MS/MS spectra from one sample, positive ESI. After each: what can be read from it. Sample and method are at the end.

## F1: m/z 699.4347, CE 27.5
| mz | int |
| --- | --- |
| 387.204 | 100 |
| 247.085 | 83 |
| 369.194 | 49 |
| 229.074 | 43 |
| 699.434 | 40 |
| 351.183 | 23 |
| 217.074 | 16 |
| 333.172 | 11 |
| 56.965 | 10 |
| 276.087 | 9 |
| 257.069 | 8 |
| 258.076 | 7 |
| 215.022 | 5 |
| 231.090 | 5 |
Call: No confident match or formula.

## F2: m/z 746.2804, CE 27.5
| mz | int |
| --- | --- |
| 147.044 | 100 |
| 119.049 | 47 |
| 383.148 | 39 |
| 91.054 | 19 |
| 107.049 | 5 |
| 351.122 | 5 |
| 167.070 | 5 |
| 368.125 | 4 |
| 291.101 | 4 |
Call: C40H44NO13+; most likely C40H40O13 as [M+NH4]+. No structure assigned.
Structure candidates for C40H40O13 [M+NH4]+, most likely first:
COc1cc(C2OC(c3cc(OC)c(O)c(OC)c3)C(COC(=O)C=Cc3ccc(O)cc3)C2COC(=O)C=Cc2ccc(O)cc2)cc(OC)c1O, p=30%
COc1cc(C2OC(c3cc(OC)c(O)c(OC)c3)C(COC(=O)C=Cc3ccc(O)cc3)C2COC(=O)C=Cc2ccc(O)cc2)cc(CO)c1O, p=7%
something else, p=63%
Annotated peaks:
91.054: C7H7+
107.049: C7H7O+
119.049: C8H7O+
147.044: C9H7O2+
167.070: C9H11O3+
291.101: C19H15O3+
351.122: C21H19O5+
383.148: C22H23O6+

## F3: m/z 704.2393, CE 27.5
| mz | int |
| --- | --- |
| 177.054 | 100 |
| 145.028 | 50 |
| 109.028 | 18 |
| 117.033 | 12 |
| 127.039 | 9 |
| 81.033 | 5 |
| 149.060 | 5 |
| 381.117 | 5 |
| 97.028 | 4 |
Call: C30H42NO18+; most likely C30H38O18 as [M+NH4]+. No structure assigned.
Structure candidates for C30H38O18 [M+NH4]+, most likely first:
COc1cc(C=CC(=O)OCC2OC(COC(C)=O)(OC3OC(COC(C)=O)C(OC(C)=O)C(O)C3OC(C)=O)C(O)C2O)ccc1O, p=8%
COc1cc(C=CC(=O)OC2C(O)C(CO)OC2(COC(C)=O)OC2OC(COC(C)=O)C(O)C(OC(C)=O)C2OC(C)=O)ccc1O, p=6%
COc1cc(C=CC(=O)OC2C(O)C(CO)OC2(COC(C)=O)OC2OC(COC(C)=O)C(OC(C)=O)C(OC(C)=O)C2O)ccc1O (in silico), p=4%
something else, p=82%
Annotated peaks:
81.033: C5H5O+
97.028: C5H5O2+
109.028: C6H5O2+
117.033: C8H5O+
127.039: C6H7O3+
145.028: C9H5O2+
149.060: C9H9O2+
177.054: C10H9O3+
381.117: C18H21O9+

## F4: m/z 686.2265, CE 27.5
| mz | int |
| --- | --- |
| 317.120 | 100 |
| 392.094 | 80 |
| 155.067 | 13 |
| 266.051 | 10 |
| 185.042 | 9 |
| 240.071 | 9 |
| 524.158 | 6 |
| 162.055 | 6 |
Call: Not annotated.

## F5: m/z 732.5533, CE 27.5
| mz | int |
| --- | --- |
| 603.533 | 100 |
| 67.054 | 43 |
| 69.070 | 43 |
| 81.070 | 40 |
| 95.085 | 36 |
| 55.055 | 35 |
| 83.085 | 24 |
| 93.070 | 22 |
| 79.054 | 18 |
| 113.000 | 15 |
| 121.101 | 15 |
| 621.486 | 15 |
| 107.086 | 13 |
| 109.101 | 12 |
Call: The ion is C40H79NO8P+. Likely class: Glycerophospholipids.
Annotated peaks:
55.055: C4H7+
67.054: C5H7+
69.070: C5H9+
79.054: C6H7+
81.070: C6H9+
83.085: C6H11+
93.070: C7H9+
95.085: C7H11+
107.086: C8H11+
109.101: C8H13+
113.000: CH6O4P+
121.101: C9H13+
603.533: C39H71O4+
621.486: C34H70O7P+

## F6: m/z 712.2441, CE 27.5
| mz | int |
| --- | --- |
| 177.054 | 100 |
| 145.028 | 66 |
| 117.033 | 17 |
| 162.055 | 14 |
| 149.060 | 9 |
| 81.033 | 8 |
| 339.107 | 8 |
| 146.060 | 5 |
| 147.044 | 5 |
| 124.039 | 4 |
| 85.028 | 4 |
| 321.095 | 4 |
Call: Formula C32H38O17, ion [M+NH4]+. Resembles helonioside A (COc1cc(C=CC(=O)OCC2OC(CO)(OC3OC(CO)C(O)C(O)C3O)C(OC(=O)C=Cc3ccc(O)c(OC)c3)C2O)ccc1O) but not peak for peak; possibly an isomer.
Annotated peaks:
81.033: C5H5O+
117.033: C8H5O+
145.028: C9H5O2+
149.060: C9H9O2+
177.054: C10H9O3+

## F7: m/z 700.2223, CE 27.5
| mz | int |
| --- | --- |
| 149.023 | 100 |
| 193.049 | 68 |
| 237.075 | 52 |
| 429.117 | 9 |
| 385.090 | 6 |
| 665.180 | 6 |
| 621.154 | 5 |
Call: Unknown.

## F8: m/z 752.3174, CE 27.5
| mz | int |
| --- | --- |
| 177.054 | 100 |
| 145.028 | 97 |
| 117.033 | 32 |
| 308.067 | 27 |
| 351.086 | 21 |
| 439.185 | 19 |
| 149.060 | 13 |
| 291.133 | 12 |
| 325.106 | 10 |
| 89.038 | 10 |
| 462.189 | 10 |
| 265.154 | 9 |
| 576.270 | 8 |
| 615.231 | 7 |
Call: C42H46N3O10+; most likely C42H45N3O10 as [M+H]+. No structure assigned.
Annotated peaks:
89.038: C7H5+
117.033: C8H5O+
145.028: C9H5O2+
149.060: C9H9O2+
177.054: C10H9O3+
265.154: C14H21N2O3+
291.133: C15H19N2O4+
308.067: C18H12O5+•
325.106: C19H17O5+
351.086: C20H15O6+
439.185: C24H27N2O6+
462.189: C27H28NO6+
576.270: C32H38N3O7+
615.231: C34H35N2O9+

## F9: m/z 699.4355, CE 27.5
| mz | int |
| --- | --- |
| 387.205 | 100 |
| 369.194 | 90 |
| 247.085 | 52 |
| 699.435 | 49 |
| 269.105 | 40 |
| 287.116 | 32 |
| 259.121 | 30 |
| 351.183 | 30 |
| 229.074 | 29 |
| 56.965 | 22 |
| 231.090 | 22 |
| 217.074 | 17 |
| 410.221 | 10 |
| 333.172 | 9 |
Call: No annotation.

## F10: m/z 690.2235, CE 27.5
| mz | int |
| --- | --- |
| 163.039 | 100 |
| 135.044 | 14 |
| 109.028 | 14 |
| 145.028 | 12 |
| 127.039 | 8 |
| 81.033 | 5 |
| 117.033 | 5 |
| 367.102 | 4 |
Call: C29H40NO18+; most likely C29H36O18 as [M+NH4]+. No structure assigned.
Annotated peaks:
81.033: C5H5O+
109.028: C6H5O2+
117.033: C8H5O+
127.039: C6H7O3+
135.044: C8H7O2+
145.028: C9H5O2+
163.039: C9H7O3+
367.102: C17H19O9+

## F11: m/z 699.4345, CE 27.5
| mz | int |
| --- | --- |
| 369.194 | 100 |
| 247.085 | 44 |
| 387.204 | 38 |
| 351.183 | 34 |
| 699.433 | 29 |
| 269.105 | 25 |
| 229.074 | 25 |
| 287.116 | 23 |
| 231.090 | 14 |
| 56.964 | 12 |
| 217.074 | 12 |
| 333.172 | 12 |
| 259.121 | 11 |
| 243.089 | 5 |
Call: No annotation.

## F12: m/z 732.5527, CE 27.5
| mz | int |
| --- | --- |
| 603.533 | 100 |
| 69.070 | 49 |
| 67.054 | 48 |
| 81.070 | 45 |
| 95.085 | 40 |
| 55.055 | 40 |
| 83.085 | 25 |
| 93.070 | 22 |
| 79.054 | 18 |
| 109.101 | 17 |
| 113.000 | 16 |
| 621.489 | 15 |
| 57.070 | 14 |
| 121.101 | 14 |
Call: The ion is C40H79NO8P+. Likely class: Glycerophospholipids.
Annotated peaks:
55.055: C4H7+
57.070: C4H9+
67.054: C5H7+
69.070: C5H9+
79.054: C6H7+
81.070: C6H9+
83.085: C6H11+
93.070: C7H9+
95.085: C7H11+
109.101: C8H13+
113.000: CH6O4P+
121.101: C9H13+
603.533: C39H71O4+
621.489: C37H68NO4P+•

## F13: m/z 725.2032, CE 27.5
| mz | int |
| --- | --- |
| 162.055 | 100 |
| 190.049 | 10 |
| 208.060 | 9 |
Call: Unassigned.

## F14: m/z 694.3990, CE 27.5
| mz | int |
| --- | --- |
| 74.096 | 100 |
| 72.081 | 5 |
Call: Not annotated.

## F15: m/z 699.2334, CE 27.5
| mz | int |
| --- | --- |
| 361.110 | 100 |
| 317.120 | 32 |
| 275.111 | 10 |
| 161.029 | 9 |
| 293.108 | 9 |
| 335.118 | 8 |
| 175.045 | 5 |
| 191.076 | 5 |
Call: No annotation.

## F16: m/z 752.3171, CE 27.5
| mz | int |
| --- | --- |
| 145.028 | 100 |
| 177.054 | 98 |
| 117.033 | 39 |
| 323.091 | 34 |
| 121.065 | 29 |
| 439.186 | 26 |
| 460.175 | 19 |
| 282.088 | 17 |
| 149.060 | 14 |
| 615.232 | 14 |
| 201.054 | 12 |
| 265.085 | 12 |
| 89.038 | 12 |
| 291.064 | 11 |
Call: C42H46N3O10+; most likely C42H45N3O10 as [M+H]+. No structure assigned.
Annotated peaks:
89.038: C7H5+
117.033: C8H5O+
121.065: C8H9O+
145.028: C9H5O2+
149.060: C9H9O2+
177.054: C10H9O3+
201.054: C12H9O3+
265.085: C17H13O3+
282.088: C17H14O4+•
291.064: C18H11O4+
323.091: C19H15O5+
439.186: C24H27N2O6+
460.175: C27H26NO6+
615.232: C34H35N2O9+

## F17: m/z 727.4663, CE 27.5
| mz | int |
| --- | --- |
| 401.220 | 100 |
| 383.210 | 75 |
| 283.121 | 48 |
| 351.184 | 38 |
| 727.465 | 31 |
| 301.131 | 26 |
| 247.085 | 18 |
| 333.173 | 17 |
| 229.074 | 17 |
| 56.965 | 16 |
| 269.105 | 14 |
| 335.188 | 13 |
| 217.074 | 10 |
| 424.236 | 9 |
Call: Not annotated.

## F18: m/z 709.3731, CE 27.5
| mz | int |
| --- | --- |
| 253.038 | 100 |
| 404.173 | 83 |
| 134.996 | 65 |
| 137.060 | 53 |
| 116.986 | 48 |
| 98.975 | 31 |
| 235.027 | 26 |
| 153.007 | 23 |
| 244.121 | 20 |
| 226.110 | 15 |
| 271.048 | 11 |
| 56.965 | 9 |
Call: No confident match or formula.

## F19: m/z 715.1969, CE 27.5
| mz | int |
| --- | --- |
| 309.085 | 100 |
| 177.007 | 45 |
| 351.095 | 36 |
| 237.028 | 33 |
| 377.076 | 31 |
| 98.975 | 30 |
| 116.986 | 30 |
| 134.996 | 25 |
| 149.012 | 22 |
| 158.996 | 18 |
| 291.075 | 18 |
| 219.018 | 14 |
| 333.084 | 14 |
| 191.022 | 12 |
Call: Unassigned.

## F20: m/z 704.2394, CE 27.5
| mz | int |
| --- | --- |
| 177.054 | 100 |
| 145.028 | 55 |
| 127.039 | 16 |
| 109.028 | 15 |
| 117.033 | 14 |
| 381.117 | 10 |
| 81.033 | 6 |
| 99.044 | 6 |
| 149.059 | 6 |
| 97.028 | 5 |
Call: C30H42NO18+; most likely C30H38O18 as [M+NH4]+. No structure assigned. Likely class: Carboxylic acids and derivatives.
Structure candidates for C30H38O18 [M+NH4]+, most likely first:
COc1cc(C=CC(=O)OCC2OC(COC(C)=O)(OC3OC(COC(C)=O)C(OC(C)=O)C(O)C3OC(C)=O)C(O)C2O)ccc1O, p=8%
COc1cc(C=CC(=O)OC2C(O)C(CO)OC2(COC(C)=O)OC2OC(COC(C)=O)C(O)C(OC(C)=O)C2OC(C)=O)ccc1O, p=6%
COc1cc(C=CC(=O)OC2C(O)C(CO)OC2(COC(C)=O)OC2OC(COC(C)=O)C(OC(C)=O)C(OC(C)=O)C2O)ccc1O (in silico), p=4%
something else, p=82%
Annotated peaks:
81.033: C5H5O+
97.028: C5H5O2+
99.044: C5H7O2+
109.028: C6H5O2+
117.033: C8H5O+
127.039: C6H7O3+
145.028: C9H5O2+
149.059: C9H9O2+
177.054: C10H9O3+
381.117: C18H21O9+

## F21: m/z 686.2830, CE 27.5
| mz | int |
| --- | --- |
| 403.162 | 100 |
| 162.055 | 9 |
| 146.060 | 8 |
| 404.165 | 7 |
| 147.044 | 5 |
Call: Not annotated.

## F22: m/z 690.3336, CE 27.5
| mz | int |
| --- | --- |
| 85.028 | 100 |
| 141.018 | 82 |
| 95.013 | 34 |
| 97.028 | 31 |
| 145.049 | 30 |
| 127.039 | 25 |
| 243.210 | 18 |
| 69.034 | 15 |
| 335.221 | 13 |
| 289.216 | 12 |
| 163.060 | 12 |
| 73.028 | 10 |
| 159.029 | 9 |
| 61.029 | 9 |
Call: C32H52NO15+; most likely C32H48O15 as [M+NH4]+. No structure assigned.
Annotated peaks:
61.029: C2H5O2+
69.034: C4H5O+
73.028: C3H5O2+
85.028: C4H5O2+
95.013: C5H3O2+
97.028: C5H5O2+
127.039: C6H7O3+
141.018: C6H5O4+
145.049: C6H9O4+
159.029: C6H7O5+
163.060: C6H11O5+
243.210: C18H27+
289.216: C19H29O2+
335.221: C20H31O4+

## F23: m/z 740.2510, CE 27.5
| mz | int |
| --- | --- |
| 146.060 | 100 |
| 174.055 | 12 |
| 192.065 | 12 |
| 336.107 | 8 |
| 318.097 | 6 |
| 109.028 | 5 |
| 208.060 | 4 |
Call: No confident match or formula.

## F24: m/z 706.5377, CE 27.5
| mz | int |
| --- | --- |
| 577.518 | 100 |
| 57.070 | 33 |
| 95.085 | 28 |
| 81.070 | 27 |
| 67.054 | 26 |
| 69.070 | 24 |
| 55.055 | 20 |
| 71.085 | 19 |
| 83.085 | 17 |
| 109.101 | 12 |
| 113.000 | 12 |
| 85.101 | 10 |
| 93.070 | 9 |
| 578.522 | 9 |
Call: Tentative composition C38H77NO8P+.
Annotated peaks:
55.055: C4H7+
57.070: C4H9+
67.054: C5H7+
69.070: C5H9+
71.085: C5H11+
81.070: C6H9+
83.085: C6H11+
85.101: C6H13+
93.070: C7H9+
95.085: C7H11+
109.101: C8H13+
113.000: CH6O4P+
577.518: C37H69O4+

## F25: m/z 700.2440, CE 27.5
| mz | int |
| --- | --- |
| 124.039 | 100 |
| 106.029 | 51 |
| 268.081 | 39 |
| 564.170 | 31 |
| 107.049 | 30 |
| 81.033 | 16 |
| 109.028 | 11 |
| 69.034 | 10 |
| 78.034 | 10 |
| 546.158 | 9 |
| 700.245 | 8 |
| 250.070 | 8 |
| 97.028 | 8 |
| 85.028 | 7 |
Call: Tentative composition C31H42NO17+.
Annotated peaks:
69.034: C4H5O+
78.034: C5H4N+
81.033: C5H5O+
85.028: C4H5O2+
97.028: C5H5O2+
106.029: C6H4NO+
107.049: C7H7O+
109.028: C6H5O2+
124.039: C6H6NO2+
250.070: C12H12NO5+
268.081: C12H14NO6+
564.170: C26H30NO13+
700.245: C31H42NO17+ precursor

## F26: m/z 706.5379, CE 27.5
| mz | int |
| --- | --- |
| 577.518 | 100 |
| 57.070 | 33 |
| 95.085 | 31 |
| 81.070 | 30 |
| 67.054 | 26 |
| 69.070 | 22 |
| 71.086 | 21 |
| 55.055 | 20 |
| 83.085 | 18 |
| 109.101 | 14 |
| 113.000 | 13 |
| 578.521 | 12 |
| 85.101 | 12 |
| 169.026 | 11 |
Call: Tentative composition C38H77NO8P+.
Annotated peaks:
55.055: C4H7+
57.070: C4H9+
67.054: C5H7+
69.070: C5H9+
71.086: C5H11+
81.070: C6H9+
83.085: C6H11+
85.101: C6H13+
95.085: C7H11+
109.101: C8H13+
113.000: CH6O4P+
169.026: C4H10O5P+
577.518: C37H69O4+

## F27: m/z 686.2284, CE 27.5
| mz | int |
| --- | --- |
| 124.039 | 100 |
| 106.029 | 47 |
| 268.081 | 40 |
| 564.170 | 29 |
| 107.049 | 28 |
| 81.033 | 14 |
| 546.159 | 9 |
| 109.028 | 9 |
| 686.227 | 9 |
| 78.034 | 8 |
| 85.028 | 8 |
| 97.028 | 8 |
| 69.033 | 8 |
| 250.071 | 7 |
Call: The ion is C30H40NO17+. Likely class: Organooxygen compounds.
Annotated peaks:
69.033: C4H5O+
78.034: C5H4N+
81.033: C5H5O+
85.028: C4H5O2+
97.028: C5H5O2+
106.029: C6H4NO+
107.049: C7H7O+
109.028: C6H5O2+
124.039: C6H6NO2+
250.071: C12H12NO5+
268.081: C12H14NO6+
564.170: C26H30NO13+
686.227: C30H40NO17+ precursor

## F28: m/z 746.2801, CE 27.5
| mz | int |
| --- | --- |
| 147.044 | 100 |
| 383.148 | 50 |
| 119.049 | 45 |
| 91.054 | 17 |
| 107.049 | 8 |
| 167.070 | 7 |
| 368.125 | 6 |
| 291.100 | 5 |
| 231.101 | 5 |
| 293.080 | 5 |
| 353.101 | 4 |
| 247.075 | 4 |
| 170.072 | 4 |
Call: C40H44NO13+; most likely C40H40O13 as [M+NH4]+. No structure assigned.
Structure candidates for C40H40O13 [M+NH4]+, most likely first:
COc1cc(C2OC(c3cc(OC)c(O)c(OC)c3)C(COC(=O)C=Cc3ccc(O)cc3)C2COC(=O)C=Cc2ccc(O)cc2)cc(OC)c1O, p=30%
COc1cc(C2OC(c3cc(OC)c(O)c(OC)c3)C(COC(=O)C=Cc3ccc(O)cc3)C2COC(=O)C=Cc2ccc(O)cc2)cc(CO)c1O, p=7%
something else, p=63%
Annotated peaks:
91.054: C7H7+
107.049: C7H7O+
119.049: C8H7O+
147.044: C9H7O2+
167.070: C9H11O3+
231.101: C14H15O3+
247.075: C17H11O2+
291.100: C19H15O3+
293.080: C18H13O4+
353.101: C20H17O6+
383.148: C22H23O6+

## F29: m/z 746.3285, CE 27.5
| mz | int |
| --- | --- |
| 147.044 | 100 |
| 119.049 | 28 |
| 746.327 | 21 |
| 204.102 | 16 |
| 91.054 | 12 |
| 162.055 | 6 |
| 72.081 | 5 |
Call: The ion is C40H48N3O11+.
Annotated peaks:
72.081: C4H10N+
91.054: C7H7+
119.049: C8H7O+
147.044: C9H7O2+
162.055: C9H8NO2+
204.102: C12H14NO2+
746.327: C40H48N3O11+ precursor

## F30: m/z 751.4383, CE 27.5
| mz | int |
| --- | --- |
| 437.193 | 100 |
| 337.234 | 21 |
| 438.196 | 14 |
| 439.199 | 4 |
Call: Not annotated.

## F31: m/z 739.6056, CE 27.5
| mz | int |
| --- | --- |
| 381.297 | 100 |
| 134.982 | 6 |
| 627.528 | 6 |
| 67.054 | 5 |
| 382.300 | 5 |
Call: The ion is C42H84NaO8+.
Annotated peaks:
67.054: C5H7+
381.297: C21H42NaO4+

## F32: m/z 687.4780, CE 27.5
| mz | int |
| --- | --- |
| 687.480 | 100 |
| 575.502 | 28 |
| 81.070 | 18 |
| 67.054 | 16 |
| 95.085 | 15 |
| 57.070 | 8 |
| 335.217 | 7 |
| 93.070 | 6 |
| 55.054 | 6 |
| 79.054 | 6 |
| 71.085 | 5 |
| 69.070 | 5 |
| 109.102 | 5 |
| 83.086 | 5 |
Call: C39H68NaO8+; most likely C39H68O8 as [M+Na]+. No structure assigned.
Annotated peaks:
55.054: C4H7+
57.070: C4H9+
67.054: C5H7+
69.070: C5H9+
71.085: C5H11+
79.054: C6H7+
81.070: C6H9+
83.086: C6H11+
93.070: C7H9+
95.085: C7H11+
109.102: C8H13+
575.502: C37H67O4+
687.480: C39H68NaO8+ precursor

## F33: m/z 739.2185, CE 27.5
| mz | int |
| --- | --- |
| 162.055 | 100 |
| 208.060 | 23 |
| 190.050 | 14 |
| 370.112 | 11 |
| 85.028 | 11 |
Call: The ion is C32H39N2O18+.
Annotated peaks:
85.028: C4H5O2+
162.055: C9H8NO2+
190.050: C10H8NO3+
208.060: C10H10NO4+
370.112: C16H20NO9+

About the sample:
Study organism: Zea mays
MS platform: Q Exactive
Title: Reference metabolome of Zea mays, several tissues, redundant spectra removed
